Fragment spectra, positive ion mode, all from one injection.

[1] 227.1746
- 83.0852 (4) "C6H11+"
- 95.0851 (4)
- 100.1117 (100) "C6H14N+"
- 101.1150 (3)
- 109.1007 (4)
- 209.1642 (39) "C12H21N2O+ (H2O lost)"
- 227.1749 (68) "C12H23N2O2+ (precursor)"
-> Composition C12H23N2O2+; not identified further. Retention 9.3 min.

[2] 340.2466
- 57.0697 (3) "C4H9+"
- 59.0490 (9) "C3H7O+"
- 60.0443 (18) "C2H6NO+"
- 67.0541 (3) "C5H7+"
- 69.0697 (5) "C5H9+"
- 73.0282 (13)
- 81.0696 (7) "C6H9+"
- 87.0438 (10)
- 88.0391 (10) "C3H6NO2+"
- 95.0852 (13) "C7H11+"
- 101.0594 (7)
- 106.0496 (100) "C3H8NO3+"
- 109.1008 (5) "C8H13+"
- 121.1009 (5) "C9H13+"
- 123.1166 (3) "C9H15+"
- 135.1167 (5) "C10H15+"
- 161.1322 (4) "C12H17+"
- 217.1945 (3) "C16H25+"
- 322.2368 (3) "C19H32NO3+ (H2O lost)"
- 340.2478 (4) "C19H34NO4+ (precursor)"
-> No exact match. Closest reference: 3-hydroxyhexadecanoyl serine, CCCCCCCCCCCCCC(O)CC(=O)NC(CO)C(=O)O ([M+H-H2O]+ 342.2639), shifted by -2.0157 (-H2). (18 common, 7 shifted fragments) That gives C19H34NO4+. The formula is firmer than the structure. Retention 9.3 min.

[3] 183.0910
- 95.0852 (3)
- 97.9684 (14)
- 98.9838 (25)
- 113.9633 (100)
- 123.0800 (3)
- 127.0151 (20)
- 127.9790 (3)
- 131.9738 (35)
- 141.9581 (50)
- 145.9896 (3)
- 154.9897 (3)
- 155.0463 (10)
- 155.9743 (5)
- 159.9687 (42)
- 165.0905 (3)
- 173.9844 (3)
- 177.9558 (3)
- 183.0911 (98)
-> No annotation. Retention 9.3 min.

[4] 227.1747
- 83.0852 (4) "C6H11+"
- 95.0852 (4)
- 100.1117 (100) "C6H14N+"
- 101.1150 (3)
- 109.1008 (3)
- 209.1642 (36) "C12H21N2O+ (H2O lost)"
- 227.1749 (66) "C12H23N2O2+ (precursor)"
-> Composition C12H23N2O2+; not identified further. Retention 9.3 min.

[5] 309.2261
- 57.0333 (8) "C3H5O+"
- 57.0697 (10) "C4H9+"
- 59.0489 (100) "C3H7O+"
- 71.0853 (9) "C5H11+"
- 73.0281 (7) "C3H5O2+"
- 85.1009 (8) "C6H13+"
- 87.0438 (5) "C4H7O2+"
- 89.0593 (36) "C4H9O2+"
- 99.0800 (5) "C6H11O+"
- 101.0593 (12) "C5H9O2+"
- 117.0906 (17) "C6H13O2+"
- 133.0854 (9)
- 151.0960 (18) "C6H15O4+"
-> Ion C15H33O6+, likely [M+H]+ of C15H32O6; structure open. Likely class: Organooxygen compounds. Retention 9.1 min.

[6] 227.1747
- 83.0853 (5) "C6H11+"
- 95.0852 (4) "C7H11+"
- 100.1117 (100) "C6H14N+"
- 101.1150 (3)
- 109.1009 (4)
- 209.1643 (38) "C12H21N2O+ (H2O lost)"
- 227.1749 (67) "C12H23N2O2+ (precursor)"
-> Composition C12H23N2O2+; not identified further. Retention 9.3 min.

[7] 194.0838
- 45.0334 (54) "C2H5O+"
- 46.0650 (27) "C2H8N+"
- 57.0697 (6) "C4H9+"
- 59.0490 (21) "C3H7O+"
- 72.0442 (32) "C3H6NO+"
- 88.0212 (14) "C3H6NS+"
- 89.0594 (45) "C4H9O2+"
- 106.0317 (30) "C3H8NOS+ (C4H8O2 lost)"
- 132.0473 (100) "C5H10NOS+ (C2H6O2 lost)"
- 133.0855 (8)
- 133.1007 (4)
- 135.1165 (7)
- 137.0593 (3)
- 160.0516 (4)
- 167.0549 (4)
- 175.1477 (5)
-> Ion C7H16NO3S+, likely [M+H]+ of C7H15NO3S; structure open. Retention 9.1 min.

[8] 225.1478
- 57.0334 (6) "C3H5O+"
- 57.0697 (12) "C4H9+"
- 59.0490 (23) "C3H7O+"
- 69.0697 (6) "C5H9+"
- 71.0489 (19) "C4H7O+"
- 73.0282 (12) "C3H5O2+"
- 73.0646 (100) "C4H9O+"
- 74.0680 (8)
- 81.0696 (9) "C6H9+"
- 95.0853 (8) "C7H11+"
- 97.0644 (8) "C6H9O+"
- 99.0438 (11) "C5H7O2+"
- 99.0801 (21) "C6H11O+"
- 107.0852 (9) "C8H11+"
- 109.0645 (8) "C7H9O+"
- 109.1008 (7) "C8H13+"
- 119.0851 (6) "C9H11+"
- 121.0643 (5) "C8H9O+"
- 121.1007 (11) "C9H13+"
- 123.0802 (8) "C8H11O+"
- 123.1165 (5) "C9H15+"
- 125.0958 (12) "C8H13O+"
- 127.0750 (19) "C7H11O2+ (C6H10O lost)"
- 131.1063 (20) "C7H15O2+ (C6H6O lost)"
- 137.0958 (15) "C9H13O+ (C4H8O2 lost)"
- 147.1166 (8) "C11H15+ (C2H6O3 lost)"
- 149.0956 (11) "C10H13O+ (C3H8O2 lost)"
- 150.0265 (6)
- 161.0958 (5) "C11H13O+ (C2H8O2 lost)"
- 165.0907 (7) "C10H13O2+ (C3H8O lost)"
- 165.1268 (11) "C11H17O+ (C2H4O2 lost)"
- 189.1269 (12) "C13H17O+ (2 H2O lost)"
- 207.1019 (6)
- 207.1375 (62) "C13H19O2+ (H2O lost)"
- 208.1409 (5)
- 225.1498 (11) "C13H21O3+ (precursor)"
-> Composition C13H21O3+; not identified further. Retention 9.3 min.

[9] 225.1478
- 57.0333 (6) "C3H5O+"
- 57.0696 (14) "C4H9+"
- 59.0489 (25) "C3H7O+"
- 69.0698 (7) "C5H9+"
- 71.0488 (17) "C4H7O+"
- 73.0282 (10) "C3H5O2+"
- 73.0645 (100) "C4H9O+"
- 74.0679 (6)
- 81.0695 (10) "C6H9+"
- 95.0852 (6) "C7H11+"
- 97.0644 (7) "C6H9O+"
- 99.0436 (12) "C5H7O2+"
- 99.0800 (22) "C6H11O+"
- 107.0850 (9) "C8H11+"
- 109.0643 (8) "C7H9O+"
- 109.1008 (7) "C8H13+"
- 117.0906 (6) "C6H13O2+"
- 119.0848 (6) "C9H11+"
- 121.1007 (8) "C9H13+"
- 123.0799 (8) "C8H11O+"
- 123.1165 (6) "C9H15+"
- 125.0957 (9) "C8H13O+"
- 127.0748 (22) "C7H11O2+ (C6H10O lost)"
- 131.1061 (18) "C7H15O2+ (C6H6O lost)"
- 135.0798 (6) "C9H11O+ (C4H10O2 lost)"
- 137.0954 (16) "C9H13O+ (C4H8O2 lost)"
- 147.1160 (6) "C11H15+ (C2H6O3 lost)"
- 149.0954 (8) "C10H13O+ (C3H8O2 lost)"
- 161.1320 (6) "C12H17+ (CH2O2 + H2O lost)"
- 165.0904 (6) "C10H13O2+ (C3H8O lost)"
- 165.1271 (9) "C11H17O+ (C2H4O2 lost)"
- 189.1267 (13) "C13H17O+ (2 H2O lost)"
- 207.1011 (7)
- 207.1372 (65) "C13H19O2+ (H2O lost)"
- 208.1412 (7)
- 225.1498 (11) "C13H21O3+ (precursor)"
-> Composition C13H21O3+; not identified further. Retention 9.2 min.

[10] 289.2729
- 57.0697 (100) "C4H9+"
- 59.0490 (9) "C3H7O+"
- 69.0696 (14) "C5H9+"
- 71.0853 (84) "C5H11+"
- 73.0282 (10) "C3H5O2+"
- 81.0696 (6) "C6H9+"
- 83.0853 (8) "C6H11+"
- 85.1009 (53) "C6H13+"
- 87.0437 (56) "C4H7O2+"
- 89.0594 (32)
- 95.0853 (9) "C7H11+"
- 97.0645 (7) "C6H9O+"
- 97.1009 (8) "C7H13+"
- 99.1163 (4)
- 106.0859 (7)
- 107.0699 (29) "C4H11O3+"
- 109.1008 (10) "C8H13+"
- 110.0708 (6)
- 111.1166 (6) "C8H15+"
- 115.0752 (8) "C6H11O2+"
- 116.0704 (7)
- 119.0853 (4)
- 121.1009 (4) "C9H13+"
- 123.1163 (4) "C9H15+"
- 144.0649 (11)
- 145.9531 (7)
- 147.1166 (4)
- 217.1944 (4)
- 219.8973 (4)
- 227.2000 (81) "C14H27O2+ (C3H10O lost)"
- 228.2035 (7)
- 237.9076 (17)
- 242.1746 (9)
- 243.1782 (9)
- 248.8999 (8)
- 265.9020 (5)
-> Ion C17H37O3+, likely [M+H]+ of C17H36O3; structure open. Retention 9.3 min.

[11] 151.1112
- 41.0385 (4)
- 42.0337 (4)
- 43.0177 (16) "C2H3O+"
- 43.0541 (7) "C3H7+"
- 45.0334 (100) "C2H5O+"
- 59.0490 (18) "C3H7O+ (C7H8 lost)"
- 60.0523 (4)
- 73.0646 (6) "C4H9O+ (C6H6 lost)"
- 74.0679 (6)
- 81.0696 (9) "C6H9+ (C4H6O lost)"
- 89.0594 (65)
- 93.0695 (11) "C7H9+ (C3H6O lost)"
- 95.0852 (8) "C7H11+ (C3H4O lost)"
- 105.0696 (6) "C8H9+ (C2H6O lost)"
- 107.0852 (12) "C8H11+ (C2H4O lost)"
- 109.0644 (94) "C7H9O+ (C3H6 lost)"
- 109.1007 (15) "C8H13+ (C2H2O lost)"
- 110.0673 (4)
- 123.0800 (20) "C8H11O+ (C2H4 lost)"
- 123.1164 (14) "C9H15+ (CO lost)"
- 124.0183 (3)
- 126.0138 (22)
- 128.0096 (4)
- 128.0185 (3)
- 133.1008 (12)
- 151.1113 (57) "C10H15O+ (precursor)"
-> Composition C10H15O+; not identified further. Retention 9.3 min.

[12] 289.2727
- 57.0333 (5) "C3H5O+"
- 57.0697 (100) "C4H9+"
- 58.0730 (4)
- 59.0490 (7) "C3H7O+"
- 69.0698 (11) "C5H9+"
- 71.0853 (68) "C5H11+"
- 73.0282 (7) "C3H5O2+"
- 83.0853 (6) "C6H11+"
- 85.1008 (41) "C6H13+"
- 87.0437 (49) "C4H7O2+"
- 89.0594 (28)
- 95.0852 (6) "C7H11+"
- 97.0645 (6) "C6H9O+"
- 97.1008 (7) "C7H13+"
- 106.0859 (7)
- 107.0698 (25) "C4H11O3+"
- 107.0851 (4) "C8H11+"
- 109.1008 (7) "C8H13+"
- 115.0750 (8) "C6H11O2+"
- 116.0701 (7)
- 119.0849 (4)
- 123.1166 (4) "C9H15+"
- 125.0958 (5) "C8H13O+"
- 143.1062 (5) "C8H15O2+"
- 144.0652 (9)
- 145.9531 (6)
- 171.1377 (4)
- 204.8725 (7)
- 217.1943 (5)
- 219.8973 (6)
- 227.1999 (72) "C14H27O2+ (C3H10O lost)"
- 228.2034 (5)
- 237.9079 (17)
- 242.1747 (7)
- 243.1778 (7)
- 248.9006 (10)
-> Ion C17H37O3+, likely [M+H]+ of C17H36O3; structure open. Retention 9.3 min.

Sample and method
Organism: Archangium primigenium
Acquired on: Orbitrap Fusion
Method: Orbitrap Fusion
Title: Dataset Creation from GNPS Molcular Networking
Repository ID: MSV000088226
